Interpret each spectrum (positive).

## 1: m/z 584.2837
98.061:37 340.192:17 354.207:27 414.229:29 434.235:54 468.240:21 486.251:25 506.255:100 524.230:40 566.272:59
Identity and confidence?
Ion formula C30H43NNaO9+; adduct and structure open. This ion alone may not settle the call. Estimated probability 0.97. Elutes at 453 s.
Peaks:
  98.061 C5H8NO+
  340.192 C21H26NO3+
  354.207 C22H28NO3+
  414.229 C24H32NO5+
  434.235 C18H37NNaO9+
  468.240 C27H34NO6+
  486.251 C27H36NO7+ (C3H7NaO2 lost)
  506.255 C30H36NO6+ (H7NaO3 lost)
  566.272 C30H41NNaO8+ (H2O lost)

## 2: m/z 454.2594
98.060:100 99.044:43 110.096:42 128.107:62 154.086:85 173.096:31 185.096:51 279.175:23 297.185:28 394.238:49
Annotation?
Ion formula C27H36NO5+; adduct and structure open. Estimated probability 0.99. Elutes at 452 s.
Peaks:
  98.060 C5H8NO+
  99.044 C5H7O2+
  110.096 C7H12N+
  128.107 C7H14NO+
  154.086 C8H12NO2+
  173.096 C12H13O+
  185.096 C13H13O+
  279.175 C20H23O+
  297.185 C20H25O2+
  394.238 C25H32NO3+ (C2H4O2 lost)

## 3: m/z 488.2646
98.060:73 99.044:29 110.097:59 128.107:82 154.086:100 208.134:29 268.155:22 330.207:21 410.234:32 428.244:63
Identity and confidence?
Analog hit: a known compound | CC(=O)OC(C)C=CC(=O)NC1CC(C)C(CC=C(C)C=CC2OC(C)(O)CC3(CO3)C2O)OC1C | [M+H-2H2O]+ | delta +15.9949 | +O. That gives C27H38NO7+. The scaffold is a hypothesis. Elutes at 450 s.
Peaks:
  98.060 C5H8NO+
  99.044 C5H7O2+
  110.097 C7H12N+
  128.107 C7H14NO+
  154.086 C8H12NO2+
  208.134 C12H18NO2+
  268.155 C14H22NO4+
  330.207 C20H28NO3+
  410.234 C25H32NO4+ (C2H6O3 lost)
  428.244 C25H34NO5+ (C2H4O2 lost)

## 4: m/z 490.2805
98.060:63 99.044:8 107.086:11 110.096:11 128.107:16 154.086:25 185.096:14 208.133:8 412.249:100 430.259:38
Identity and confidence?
Ion formula C27H40NO7+; adduct and structure open. Estimated probability 1.00. Elutes at 454 s.
Peaks:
  98.060 C5H8NO+
  99.044 C5H7O2+
  107.086 C8H11+
  110.096 C7H12N+
  128.107 C7H14NO+
  154.086 C8H12NO2+
  185.096 C13H13O+
  208.133 C12H18NO2+
  412.249 C25H34NO4+ (C2H6O3 lost)
  430.259 C25H36NO5+ (C2H4O2 lost)

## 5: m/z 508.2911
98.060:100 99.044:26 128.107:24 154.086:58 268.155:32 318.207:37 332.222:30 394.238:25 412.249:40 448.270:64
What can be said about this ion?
[M+H]+ of C27H41NO8; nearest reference CC(=O)OC(C)C=CC(=O)NC1CC(C)C(CC=C(C)C=CC2OC(C)(O)CC3(CO3)C2O)OC1C, or a close isomer. Elutes at 453 s.
Peaks:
  98.060 C5H8NO+
  99.044 C5H7O2+
  128.107 C7H14NO+
  154.086 C8H12NO2+
  268.155 C14H22NO4+
  318.207 C19H28NO3+
  394.238 C25H32NO3+
  412.249 C25H34NO4+ (C2H8O4 lost)
  448.270 C25H38NO6+ (C2H4O2 lost)

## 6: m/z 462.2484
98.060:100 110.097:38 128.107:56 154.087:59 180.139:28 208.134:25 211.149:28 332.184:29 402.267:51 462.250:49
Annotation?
Ion formula C25H36NO7+; adduct and structure open. Estimated probability 0.97. Elutes at 449 s.
Peaks:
  98.060 C5H8NO+
  110.097 C7H12N+
  128.107 C7H14NO+
  154.087 C8H12NO2+
  180.139 C11H18NO+
  208.134 C12H18NO2+
  211.149 C16H19+
  462.250 C25H36NO7+ precursor

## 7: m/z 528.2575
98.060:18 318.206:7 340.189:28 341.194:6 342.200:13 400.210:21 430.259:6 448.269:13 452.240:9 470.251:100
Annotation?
Ion C27H39NNaO8+, likely [M+Na]+ of C27H39NO8; structure open. Estimated probability 0.97. Elutes at 450 s.
Peaks:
  98.060 C5H8NO+
  318.206 C19H28NO3+
  340.189 C19H27NNaO3+
  430.259 C25H36NO5+ (C2H3NaO3 lost)
  452.240 C25H35NNaO5+ (C2H4O3 lost)
  470.251 C25H37NNaO6+ (C2H2O2 lost)

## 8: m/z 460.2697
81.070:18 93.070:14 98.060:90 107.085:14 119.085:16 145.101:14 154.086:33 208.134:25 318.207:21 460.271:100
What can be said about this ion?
Ion formula C26H38NO6+; adduct and structure open. Estimated probability 1.00. Elutes at 457 s.
Peaks:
  81.070 C6H9+
  93.070 C7H9+
  98.060 C5H8NO+
  107.085 C8H11+
  119.085 C9H11+
  145.101 C11H13+
  154.086 C8H12NO2+
  208.134 C12H18NO2+
  318.207 C19H28NO3+
  460.271 C26H38NO6+ precursor

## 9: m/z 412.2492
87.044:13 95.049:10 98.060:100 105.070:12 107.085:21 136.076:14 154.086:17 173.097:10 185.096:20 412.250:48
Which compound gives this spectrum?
Ion formula C25H34NO4+; adduct and structure open. May be an in-source fragment. Estimated probability 0.98. Elutes at 455 s.
Peaks:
  87.044 C4H7O2+
  95.049 C6H7O+
  98.060 C5H8NO+
  105.070 C8H9+
  107.085 C8H11+
  136.076 C8H10NO+
  154.086 C8H12NO2+
  173.097 C12H13O+
  185.096 C13H13O+
  412.250 C25H34NO4+ precursor

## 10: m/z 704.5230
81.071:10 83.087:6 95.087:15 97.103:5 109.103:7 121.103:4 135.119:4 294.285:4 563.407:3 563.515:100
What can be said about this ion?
Ion formula C38H75NO8P+; adduct and structure open. Estimated probability 0.91. Elutes at 453 s.
Peaks:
  563.515 C33H72O4P+

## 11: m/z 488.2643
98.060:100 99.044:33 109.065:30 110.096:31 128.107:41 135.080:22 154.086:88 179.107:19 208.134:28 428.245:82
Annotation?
Ion formula C27H38NO7+; adduct and structure open. Estimated probability 1.00. Elutes at 457 s.
Chance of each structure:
  0.06 CC(=O)OC(C)C=CC(=O)NC1CC(C)C(CC=C(C)C=CC2OC(C)(O)C(O)C3(CO3)C2O)OC1C as [M+H-2H2O]+
  0.05 CC(=O)OC(C)C=CC(=O)NC1CC(C)C(CC=C(C)C=CC2OC(C)(O)CC3(CO3)C2=O)OC1C as [M+H-H2O]+ (in silico)
  0.89 not listed
Peaks:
  98.060 C5H8NO+
  99.044 C5H7O2+
  109.065 C7H9O+
  110.096 C7H12N+
  128.107 C7H14NO+
  135.080 C9H11O+
  154.086 C8H12NO2+
  179.107 C11H15O2+
  208.134 C12H18NO2+

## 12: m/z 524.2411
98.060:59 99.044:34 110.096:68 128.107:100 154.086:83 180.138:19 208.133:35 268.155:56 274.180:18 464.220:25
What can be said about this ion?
Ion formula C27H39ClNO7+; adduct and structure open. Estimated probability 0.97. Elutes at 457 s.
Peaks:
  98.060 C5H8NO+
  99.044 C5H7O2+
  110.096 C7H12N+
  128.107 C7H14NO+
  154.086 C8H12NO2+
  180.138 C11H18NO+
  208.133 C12H18NO2+
  268.155 C14H22NO4+
  274.180 C17H24NO2+
  464.220 C25H35ClNO5+ (C2H4O2 lost)

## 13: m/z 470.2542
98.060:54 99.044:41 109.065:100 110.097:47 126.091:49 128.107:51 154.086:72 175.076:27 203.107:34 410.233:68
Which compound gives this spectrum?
Ion formula C27H36NO6+; adduct and structure open. Estimated probability 0.99. Elutes at 451 s.
Peaks:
  98.060 C5H8NO+
  99.044 C5H7O2+
  109.065 C7H9O+
  110.097 C7H12N+
  126.091 C7H12NO+
  128.107 C7H14NO+
  154.086 C8H12NO2+
  175.076 C11H11O2+
  203.107 C13H15O2+
  410.233 C25H32NO4+ (C2H4O2 lost)

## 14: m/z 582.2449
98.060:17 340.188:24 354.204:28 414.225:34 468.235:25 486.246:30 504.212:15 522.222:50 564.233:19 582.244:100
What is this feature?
Ion C27H42ClNNaO9+, likely [M+Na]+ of C27H42ClNO9; structure open. Class: Fatty Acyls. Estimated probability 0.99. Elutes at 453 s.
Peaks:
  98.060 C5H8NO+
  504.212 C25H36ClNNaO6+ (C2H6O3 lost)
  522.222 C25H38ClNNaO7+ (C2H4O2 lost)
  564.233 C27H40ClNNaO8+ (H2O lost)
  582.244 C27H42ClNNaO9+ precursor

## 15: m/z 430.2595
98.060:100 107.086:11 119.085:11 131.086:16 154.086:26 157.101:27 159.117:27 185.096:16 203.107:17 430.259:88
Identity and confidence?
Ion formula C25H36NO5+; adduct and structure open. Estimated probability 1.00. Elutes at 462 s.
Peaks:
  98.060 C5H8NO+
  107.086 C8H11+
  119.085 C9H11+
  131.086 C10H11+
  154.086 C8H12NO2+
  157.101 C12H13+
  159.117 C12H15+
  185.096 C13H13O+
  203.107 C13H15O2+
  430.259 C25H36NO5+ precursor

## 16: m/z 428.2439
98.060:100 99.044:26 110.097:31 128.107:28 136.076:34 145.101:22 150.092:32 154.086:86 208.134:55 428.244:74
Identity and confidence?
Best ion formula, uncertain: C25H34NO5+. Estimated probability 0.82. Elutes at 462 s.
Peaks:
  98.060 C5H8NO+
  99.044 C5H7O2+
  110.097 C7H12N+
  128.107 C7H14NO+
  136.076 C8H10NO+
  145.101 C11H13+
  150.092 C9H12NO+
  154.086 C8H12NO2+
  208.134 C12H18NO2+
  428.244 C25H34NO5+ precursor

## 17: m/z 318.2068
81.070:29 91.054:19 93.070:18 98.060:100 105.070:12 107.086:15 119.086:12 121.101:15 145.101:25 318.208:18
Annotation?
Ion formula C19H28NO3+; adduct and structure open. May be an in-source fragment. Estimated probability 0.99. Elutes at 451 s.
Peaks:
  81.070 C6H9+
  91.054 C7H7+
  93.070 C7H9+
  98.060 C5H8NO+
  105.070 C8H9+
  107.086 C8H11+
  119.086 C9H11+
  121.101 C9H13+
  145.101 C11H13+
  318.208 C19H28NO3+ precursor

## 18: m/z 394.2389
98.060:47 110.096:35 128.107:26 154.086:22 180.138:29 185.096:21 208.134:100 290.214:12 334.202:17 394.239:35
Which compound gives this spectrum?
Precursor ion composition C25H32NO3+; no structure assigned. Elutes at 465 s.
Peaks:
  98.060 C5H8NO+
  110.096 C7H12N+
  128.107 C7H14NO+
  154.086 C8H12NO2+
  180.138 C11H18NO+
  185.096 C13H13O+
  208.134 C12H18NO2+
  394.239 C25H32NO3+ precursor

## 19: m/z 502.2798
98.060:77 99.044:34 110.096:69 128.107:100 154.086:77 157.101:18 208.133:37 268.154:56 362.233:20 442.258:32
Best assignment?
Ion formula C28H40NO7+; adduct and structure open. Estimated probability 1.00. Elutes at 453 s.
Peaks:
  98.060 C5H8NO+
  99.044 C5H7O2+
  110.096 C7H12N+
  128.107 C7H14NO+
  154.086 C8H12NO2+
  157.101 C12H13+
  208.133 C12H18NO2+
  268.154 C14H22NO4+
  362.233 C21H32NO4+
  442.258 C26H36NO5+ (C2H4O2 lost)

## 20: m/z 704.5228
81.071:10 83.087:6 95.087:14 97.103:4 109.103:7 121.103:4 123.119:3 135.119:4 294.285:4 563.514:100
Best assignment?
Ion formula C38H75NO8P+; adduct and structure open. Estimated probability 0.91. Elutes at 457 s.
Peaks:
  563.514 C33H72O4P+

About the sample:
Sample origin: Burkholderia
Acquired on: Orbitrap ID-X
Study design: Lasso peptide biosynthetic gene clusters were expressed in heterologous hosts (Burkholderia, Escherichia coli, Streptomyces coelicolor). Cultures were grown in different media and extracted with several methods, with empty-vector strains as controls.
Method: Orbitrap ID-X LC-MS/MS
Extract: butanol
Medium: M9
Project: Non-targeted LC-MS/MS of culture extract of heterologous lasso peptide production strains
